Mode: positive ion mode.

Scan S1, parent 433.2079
116.0707 3, 129.1023 6, 146.0601 6 C9H8NO+, 147.1129 6 C6H15N2O2+, 181.0973 3, 188.0707 100 C11H10NO2+, 189.0743 9, 205.0974 32 C11H13N2O2+, 229.1549 5 C11H21N2O3+, 242.1390 3, 245.0957 12 C18H13O+
Call: Ion C21H29N4O6+, likely [M+H]+ of C21H28N4O6; structure open. tR 60 s.

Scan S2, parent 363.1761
132.1019 13 C6H14NO2+, 140.0706 20 C7H10NO2+, 148.0605 9 C5H10NO4+, 152.0568 21, 168.0657 16 C8H10NO3+, 185.0921 20 C8H13N2O3+, 187.1078 17 C8H15N2O3+, 187.1441 18 C9H19N2O2+, 201.1233 14 C9H17N2O3+, 203.1026 100 C8H15N2O4+, 204.1064 15, 231.0977 58 C9H15N2O5+, 232.1016 11, 243.1339 16 C11H19N2O4+, 281.1499 7 C14H21N2O4+ (loss of CH6O4), 297.1446 21 C14H21N2O5+ (loss of CH6O3), 315.1339 8, 345.1656 20 C15H25N2O7+ (loss of H2O)
Call: Tentative composition C15H27N2O8+. tR 65 s.

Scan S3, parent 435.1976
114.0550 24 C5H8NO2+, 115.0391 20 C5H7O3+, 128.0707 29 C6H10NO2+, 129.0547 21 C6H9O3+, 132.1020 22 C6H14NO2+, 146.0813 100 C6H12NO3+, 152.0708 45 C8H10NO2+, 170.0813 36 C8H12NO3+, 225.1235 34 C11H17N2O3+, 226.0713 17 C10H12NO5+, 230.1390 83 C11H20NO4+, 248.1495 56 C11H22NO5+, 258.1338 79 C12H20NO5+, 260.1132 30 C11H18NO6+, 263.1394 18, 269.1499 18 C13H21N2O4+, 276.1444 94 C12H22NO6+, 292.1028 27 C11H18NO8+
Call: Formula only (level 4): C18H30N2O10, [M+H]+. tR 88 s.

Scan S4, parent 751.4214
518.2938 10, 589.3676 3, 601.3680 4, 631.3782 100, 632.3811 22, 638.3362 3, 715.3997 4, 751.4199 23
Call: Not annotated. tR 144 s.

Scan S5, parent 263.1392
104.0530 2, 116.0707 6 C5H10NO2+, 120.0558 1, 120.0809 14, 121.0842 1, 150.0583 1, 162.0914 2 C10H12NO+, 166.0865 8 C9H12NO2+ (loss of C5H7NO), 167.0817 1 C8H11N2O2+ (loss of C6H8O), 169.0861 1 C9H13O3+ (loss of C5H6N2), 176.0711 1 C10H10NO2+ (loss of C4H9NO), 215.0852 1, 216.1024 1 C13H14NO2+ (loss of CH5NO), 217.1338 5 C13H17N2O+ (loss of CH2O2), 222.1126 1 C12H16NO3+ (loss of C2H3N), 245.1285 1 C14H17N2O2+ (loss of H2O), 246.1125 1 C14H16NO3+ (loss of NH3), 263.1393 100 C14H19N2O3+ (precursor)
Call: Ion formula C14H19N2O3+; adduct and structure open. Likely class: Carboxylic acids and derivatives. tR 152 s.

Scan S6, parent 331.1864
115.0390 6 C5H7O3+, 118.0863 13 C5H12NO2+, 120.0808 4, 158.0967 4, 166.0864 4 C9H12NO2+, 168.1020 8 C9H14NO2+, 173.1285 5 C8H17N2O2+, 186.1126 100 C9H16NO3+, 187.1159 6, 214.1075 25 C10H16NO4+
Call: Ion C15H27N2O6+, likely [M+H]+ of C15H26N2O6; structure open. Likely class: Carboxylic acids and derivatives. tR 168 s.

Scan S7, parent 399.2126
107.0492 11 C7H7O+, 116.0707 10 C5H10NO2+, 143.0704 21 C7H11O3+, 156.1021 42 C8H14NO2+, 171.0653 64 C8H11O4+, 184.0970 20 C9H14NO3+, 189.0758 11 C8H13O5+, 202.1075 26 C9H16NO4+, 212.0919 49 C10H14NO4+, 229.1549 44 C11H21N2O3+, 240.1232 81 C12H18NO4+, 268.1182 31 C13H18NO5+, 286.1287 21 C13H20NO6+, 300.1232 43 C17H18NO4+ (loss of C2H13NO3), 318.1338 14 C17H20NO5+ (loss of C2H11NO2), 325.1760 75 C16H25N2O5+ (loss of C3H6O2), 336.1443 32 C17H22NO6+ (loss of C2H9NO), 399.2130 100 C19H31N2O7+ (precursor)
Call: Ion formula C19H31N2O7+; adduct and structure open. tR 182 s.

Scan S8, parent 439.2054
120.0809 2, 126.0550 2 C6H8NO2+, 136.0758 4 C8H10NO+, 165.0548 3 C9H9O3+, 182.0813 5 C9H12NO3+, 183.1493 13 C10H19N2O+, 211.1443 11 C11H19N2O2+, 212.0919 8 C10H14NO4+, 229.1549 30 C11H21N2O3+, 230.1586 2, 231.1131 3 C13H15N2O2+, 325.1760 25 C16H25N2O5+, 326.1212 28 C13H21NNaO7+, 326.2077 18, 327.1248 2, 327.2110 2, 342.1525 2 C14H25NNaO7+ (loss of C5H7NO), 439.2055 100 C19H32N2NaO8+ (precursor)
Call: Ion C19H32N2NaO8+, likely [M+Na]+ of C19H32N2O8; structure open. Likely class: Carboxylic acids and derivatives. This ion alone may not settle the call. tR 189 s.

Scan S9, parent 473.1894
120.0808 1, 184.0970 1, 212.0918 4 C10H14NO4+, 217.1338 3 C13H17N2O+, 228.1235 2 C11H18NO4+, 229.1549 12 C11H21N2O3+, 245.1286 2 C14H17N2O2+, 308.1103 2 C13H19NNaO6+, 326.1212 34 C13H21NNaO7+, 327.1248 3, 359.1601 1, 376.2227 1, 473.1899 100 C22H30N2NaO8+ (precursor)
Call: Ion C22H30N2NaO8+, likely [M+Na]+ of C22H30N2O8; structure open. Likely class: Carboxylic acids and derivatives. This ion alone may not settle the call. tR 207 s.

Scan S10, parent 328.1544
186.0914 14 C12H12NO+, 214.0864 64 C13H12NO2+, 215.0900 6, 328.1546 100 C19H22NO4+ (precursor)
Call: Ion C19H22NO4+, likely [M+H]+ of C19H21NO4; structure open. tR 219 s.

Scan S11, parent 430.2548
120.0808 10, 132.1019 19 C6H14NO2+, 140.0707 37 C7H10NO2+, 182.1177 39 C10H16NO2+, 186.0762 100 C8H12NO4+, 214.1075 38 C10H16NO4+, 228.1233 64 C11H18NO4+, 228.1597 8 C12H22NO3+, 238.1075 13 C12H16NO4+, 245.1860 13 C12H25N2O3+, 253.1543 11 C13H21N2O3+, 269.1862 25 C14H25N2O3+, 270.1339 10 C13H20NO5+, 270.1895 11, 299.1602 41 C14H23N2O5+, 341.2073 31 C17H29N2O5+ (loss of C3H7NO2), 365.2077 21 C19H29N2O5+ (loss of CH7NO2), 366.2102 11
Call: Ion C20H36N3O7+, likely [M+H]+ of C20H35N3O7; structure open. Likely class: Carboxylic acids and derivatives. tR 224 s.

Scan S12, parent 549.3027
120.0809 8, 129.1024 4, 175.1191 12 C6H15N4O2+, 200.1284 6 C10H18NO3+, 228.1234 9 C11H18NO4+, 229.1549 6 C11H21N2O3+, 253.1660 8 C12H21N4O2+, 263.1392 4 C14H19N2O3+, 270.1925 6 C12H24N5O2+, 286.1290 4, 288.2032 25 C12H26N5O3+, 305.1612 11 C15H21N4O3+, 332.1130 10 C17H18NO6+, 384.2255 5 C17H30N5O5+, 402.2349 18 C17H32N5O6+, 435.2721 80 C21H35N6O4+, 436.2750 17, 549.3035 100 C26H41N6O7+ (precursor)
Call: Ion C26H41N6O7+, likely [M+H]+ of C26H40N6O7; structure open. tR 227 s.

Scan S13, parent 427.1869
120.0809 100, 121.0841 5, 166.0864 16 C9H12NO2+, 214.0864 3, 216.1021 19, 217.1055 3, 234.1127 26 C13H16NO3+, 244.0971 7, 262.1076 11
Call: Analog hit: Valylphenylalanine | CC(C)C(N)C(=O)NC(Cc1ccccc1)C(=O)O | [M+H]+ | delta +162.0317 | +C9H6O3. (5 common, 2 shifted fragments) So [M+H]+ of C23H26N2O6. The link is tentative. tR 265 s.

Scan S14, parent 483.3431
100.0758 46 C5H10NO+, 109.1012 4, 117.1023 11 C5H13N2O+, 123.0416 4, 123.0805 8 C8H11O+, 168.0655 4, 180.0657 6 C9H10NO3+, 197.0921 15 C9H13N2O3+, 198.0763 12 C9H12NO4+, 215.1029 100 C9H15N2O4+, 216.1065 5, 280.2634 4 C18H34NO+, 322.3105 7 C21H40NO+, 334.3107 15 C22H40NO+, 367.3322 10 C22H43N2O2+, 447.3222 16 C26H43N2O4+ (loss of 2 H2O), 448.3250 4, 465.3324 13 C26H45N2O5+ (loss of H2O)
Call: Ion formula C26H47N2O6+; adduct and structure open. tR 451 s.

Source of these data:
Species: Niastella sp. CF465
Instrument: Q Exactive
Method: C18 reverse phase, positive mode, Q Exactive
Extract: methanol-water (1:1)
Strain: Niastella sp. CF465
Medium: R2A
Material: culture supernatant
Study: Populus trees 153 microbial isolates
